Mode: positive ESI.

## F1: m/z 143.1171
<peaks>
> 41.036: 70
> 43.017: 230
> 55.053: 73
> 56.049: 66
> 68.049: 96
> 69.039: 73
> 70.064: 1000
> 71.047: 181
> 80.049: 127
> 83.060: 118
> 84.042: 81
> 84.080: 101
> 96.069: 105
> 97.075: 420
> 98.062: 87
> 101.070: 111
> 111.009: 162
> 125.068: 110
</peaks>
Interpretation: Composition C7H15N2O+; not identified further. (p = 0.99). RT 484 s.
Peaks:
- 43.017 C2H3O+
- 55.053 C4H7+ (C3H8N2O lost)
- 56.049 C3H6N+ (C4H9NO lost)
- 68.049 C4H6N+ (C3H9NO lost)
- 70.064 C4H8N+ (C3H7NO lost)
- 71.047 C4H7O+ (C3H8N2 lost)
- 80.049 C5H6N+ (C2H9NO lost)
- 83.060 C4H7N2+ (C3H8O lost)
- 84.042 C4H6NO+ (C3H9N lost)
- 84.080 C5H10N+ (C2H5NO lost)
- 97.075 C5H9N2+ (C2H6O lost)
- 101.070 C4H9N2O+ (C3H6 lost)

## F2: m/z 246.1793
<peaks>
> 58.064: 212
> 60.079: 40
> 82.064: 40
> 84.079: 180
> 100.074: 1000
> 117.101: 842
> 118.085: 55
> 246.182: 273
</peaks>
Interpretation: Composition C11H24N3O3+; not identified further. Class: Carboxylic acids and derivatives. (p = 1.00). RT 508 s.
Structure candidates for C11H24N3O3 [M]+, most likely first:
- C[N+](C)(C)CC(=O)NCCCCC(N)C(=O)O, p=0.22
- C[N+](C)(C)CC(=O)NC(CCCCN)C(=O)O (in silico), p=0.12
- none of these, p=0.66
Peaks:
- 58.064 C3H8N+
- 60.079 C3H10N+
- 82.064 C5H8N+
- 84.079 C5H10N+
- 100.074 C5H10NO+
- 117.101 C5H13N2O+
- 118.085 C5H12NO2+
- 246.182 C11H24N3O3+ (precursor)

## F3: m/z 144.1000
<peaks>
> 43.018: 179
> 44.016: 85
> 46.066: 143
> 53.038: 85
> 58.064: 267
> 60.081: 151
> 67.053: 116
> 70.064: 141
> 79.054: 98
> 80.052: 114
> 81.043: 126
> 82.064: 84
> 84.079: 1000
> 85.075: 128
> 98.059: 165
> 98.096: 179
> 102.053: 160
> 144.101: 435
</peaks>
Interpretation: Composition C7H14NO2+; not identified further. (p = 0.96). RT 510 s.
Peaks:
- 43.018 C2H3O+
- 46.066 C2H8N+ (C5H6O2 lost)
- 53.038 C4H5+ (C3H9NO2 lost)
- 58.064 C3H8N+ (C4H6O2 lost)
- 60.081 C3H10N+ (C4H4O2 lost)
- 67.053 C5H7+ (C2H7NO2 lost)
- 70.064 C4H8N+ (C3H6O2 lost)
- 79.054 C6H7+ (CH7NO2 lost)
- 82.064 C5H8N+ (C2H6O2 lost)
- 84.079 C5H10N+ (C2H4O2 lost)
- 98.059 C5H8NO+ (C2H6O lost)
- 98.096 C6H12N+ (CH2O2 lost)
- 102.053 C4H8NO2+ (C3H6 lost)
- 144.101 C7H14NO2+ (precursor)

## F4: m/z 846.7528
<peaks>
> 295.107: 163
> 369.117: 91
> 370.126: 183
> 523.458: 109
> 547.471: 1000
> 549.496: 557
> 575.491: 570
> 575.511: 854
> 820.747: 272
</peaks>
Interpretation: Composition C53H100NO6+; not identified further. Class: Glycerolipids. (p = 0.95). RT 580 s.
Peaks:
- 547.471 C35H63O4+

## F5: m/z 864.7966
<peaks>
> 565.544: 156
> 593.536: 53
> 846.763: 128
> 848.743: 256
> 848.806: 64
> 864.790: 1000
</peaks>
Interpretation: Unknown. RT 582 s.

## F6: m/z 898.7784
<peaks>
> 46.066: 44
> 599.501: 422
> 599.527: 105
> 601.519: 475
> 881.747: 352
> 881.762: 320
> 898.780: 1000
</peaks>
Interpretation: Level 3: TG 54:5 | C57H100O6 | [M+NH4]+. Only the total of carbons and double bonds is known. RT 584 s.
Peaks:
- 46.066 C2H8N+
- 599.501 C39H67O4+
- 599.527 C36H71O6+
- 601.519 C39H69O4+
- 881.747 C57H101O6+ (NH3 lost)
- 881.762 C57H101O6+ (NH3 lost)
- 898.780 C57H104NO6+ (precursor)

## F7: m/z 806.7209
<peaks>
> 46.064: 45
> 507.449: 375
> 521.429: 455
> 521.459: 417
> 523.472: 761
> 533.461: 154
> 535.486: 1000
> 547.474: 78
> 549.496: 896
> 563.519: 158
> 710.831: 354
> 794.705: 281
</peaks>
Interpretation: triacylglycerol; TG 47:2; C50H92O6; [M+NH4]+. RT 587 s.
Peaks:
- 46.064 C2H8N+
- 521.459 C33H61O4+
- 523.472 C33H63O4+
- 547.474 C35H63O4+

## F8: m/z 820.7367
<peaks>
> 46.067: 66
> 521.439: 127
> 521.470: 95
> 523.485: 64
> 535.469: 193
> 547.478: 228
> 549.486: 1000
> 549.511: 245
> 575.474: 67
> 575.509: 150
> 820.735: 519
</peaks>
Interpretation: Composition C51H98NO6+; not identified further. Class: Glycerolipids. (p = 1.00). RT 587 s.
Peaks:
- 535.469 C34H63O4+
- 549.486 C35H65O4+
- 820.735 C51H98NO6+ (precursor)

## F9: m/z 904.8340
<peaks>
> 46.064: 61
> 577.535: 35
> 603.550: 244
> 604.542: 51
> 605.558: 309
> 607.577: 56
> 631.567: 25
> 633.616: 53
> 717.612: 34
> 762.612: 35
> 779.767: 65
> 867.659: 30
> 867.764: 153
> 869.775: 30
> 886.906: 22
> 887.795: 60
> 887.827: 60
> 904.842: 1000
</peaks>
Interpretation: No confident match or formula. RT 591 s.

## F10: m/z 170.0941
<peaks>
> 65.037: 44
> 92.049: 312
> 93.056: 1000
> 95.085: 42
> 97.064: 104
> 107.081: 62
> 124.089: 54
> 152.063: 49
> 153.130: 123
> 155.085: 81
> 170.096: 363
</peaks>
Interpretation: Composition C12H12N+; not identified further. Class: Benzene and substituted derivatives. (p = 1.00). RT 604 s.
Peaks:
- 65.037 C5H5+
- 92.049 C6H6N+ (C6H6 lost)
- 170.096 C12H12N+ (precursor)

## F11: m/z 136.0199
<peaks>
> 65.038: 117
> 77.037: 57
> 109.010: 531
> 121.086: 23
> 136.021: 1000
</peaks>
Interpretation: Composition C7H6NS+; not identified further. Class: Benzothiazoles. (p = 1.00). RT 605 s.
Peaks:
- 65.038 C5H5+ (C2HNS lost)
- 77.037 C6H5+ (CHNS lost)
- 109.010 C6H5S+ (HCN lost)
- 136.021 C7H6NS+ (precursor)

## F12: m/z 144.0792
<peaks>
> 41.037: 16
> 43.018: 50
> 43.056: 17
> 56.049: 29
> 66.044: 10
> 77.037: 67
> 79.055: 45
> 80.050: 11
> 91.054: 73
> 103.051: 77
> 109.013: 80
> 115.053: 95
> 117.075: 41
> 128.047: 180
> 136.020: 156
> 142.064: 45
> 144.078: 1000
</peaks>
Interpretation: Composition C10H10N+; not identified further. (p = 0.92). RT 607 s.
Peaks:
- 41.037 C3H5+
- 56.049 C3H6N+ (C7H4 lost)
- 77.037 C6H5+ (C4H5N lost)
- 79.055 C6H7+ (C4H3N lost)
- 80.050 C5H6N+ (C5H4 lost)
- 91.054 C7H7+ (C3H3N lost)
- 115.053 C9H7+ (CH3N lost)
- 128.047 C9H6N+ (CH4 lost)
- 144.078 C10H10N+ (precursor)

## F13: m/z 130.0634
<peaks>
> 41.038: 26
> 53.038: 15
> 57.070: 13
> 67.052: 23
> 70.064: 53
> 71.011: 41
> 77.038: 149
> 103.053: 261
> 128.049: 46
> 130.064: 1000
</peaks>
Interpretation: Tentative composition C9H8N+. (p = 0.89). RT 610 s.
Peaks:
- 41.038 C3H5+ (C6H3N lost)
- 53.038 C4H5+ (C5H3N lost)
- 77.038 C6H5+ (C3H3N lost)
- 103.053 C8H7+ (HCN lost)
- 130.064 C9H8N+ (precursor)

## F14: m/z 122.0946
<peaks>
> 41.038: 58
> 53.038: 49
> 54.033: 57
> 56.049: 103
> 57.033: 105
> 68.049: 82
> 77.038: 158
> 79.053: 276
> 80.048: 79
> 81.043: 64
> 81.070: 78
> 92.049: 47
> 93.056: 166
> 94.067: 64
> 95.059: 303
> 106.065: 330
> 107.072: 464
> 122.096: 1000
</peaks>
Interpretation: Ion C8H12N+, likely [M+H]+ of C8H11N; structure open. Class: Pyridines and derivatives. (p = 0.93). RT 611 s.
Structure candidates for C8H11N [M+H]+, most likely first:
- 2,4,6-Trimethylpyridine, Cc1cc(C)nc(C)c1, p=0.47
- 2,3,6-trimethylpyridine, Cc1ccc(C)c(C)n1, p=0.15
- none of these, p=0.38
Peaks:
- 41.038 C3H5+ (C5H7N lost)
- 53.038 C4H5+ (C4H7N lost)
- 54.033 C3H4N+ (C5H8 lost)
- 56.049 C3H6N+ (C5H6 lost)
- 68.049 C4H6N+ (C4H6 lost)
- 77.038 C6H5+ (C2H7N lost)
- 79.053 C6H7+ (C2H5N lost)
- 80.048 C5H6N+ (C3H6 lost)
- 81.070 C6H9+ (C2H3N lost)
- 92.049 C6H6N+ (C2H6 lost)
- 106.065 C7H8N+ (CH4 lost)
- 122.096 C8H12N+ (precursor)

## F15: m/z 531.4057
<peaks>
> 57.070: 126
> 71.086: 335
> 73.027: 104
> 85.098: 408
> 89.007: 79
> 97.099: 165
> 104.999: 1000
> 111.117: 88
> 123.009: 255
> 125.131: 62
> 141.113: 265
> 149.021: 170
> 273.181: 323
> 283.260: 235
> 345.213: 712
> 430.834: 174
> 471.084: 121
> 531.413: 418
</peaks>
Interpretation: Ion C30H59O5S+, likely [M+H]+ of C30H58O5S; structure open. Class: Carboxylic acids and derivatives. (p = 0.91). RT 612 s.
Structure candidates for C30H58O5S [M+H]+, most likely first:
- Didodecyl 3,3'-sulphinylbispropionate, CCCCCCCCCCCCOC(=O)CC[S+]([O-])CCC(=O)OCCCCCCCCCCCC, p=0.30
- CCCCCCCCCCCCOC(=O)CCSCCC(=O)OCCCCCCC(O)CCCCC, p=0.04
- CCCCCCCCCCCCOC(=O)CCSCC(O)C(=O)OCCCCCCCCCCCC, p=0.03
- CCCCCCCCCCCCOC(=O)CCSCCC(=O)OCCCCCCCCCCCCO (in silico), p=0.03
- none of these, p=0.60
Peaks:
- 57.070 C4H9+
- 71.086 C5H11+
- 73.027 C3H5O2+
- 89.007 C3H5OS+
- 97.099 C7H13+
- 104.999 C3H5O2S+
- 111.117 C8H15+
- 123.009 C3H7O3S+
- 125.131 C9H17+
- 273.181 C18H25O2+
- 283.260 C18H35O2+

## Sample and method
Preparation in this study: UPLC-QTOF-MS of vinegar, positive mode.
Study design: Metabolites in vinegar were profiled by UPLC-QTOF-MS.
Sample: run type: pooled QC; method: positive mode UPLC-QTOF
Data set: Analysis of metabolites in vinegar using UPLC-Qtof-MS
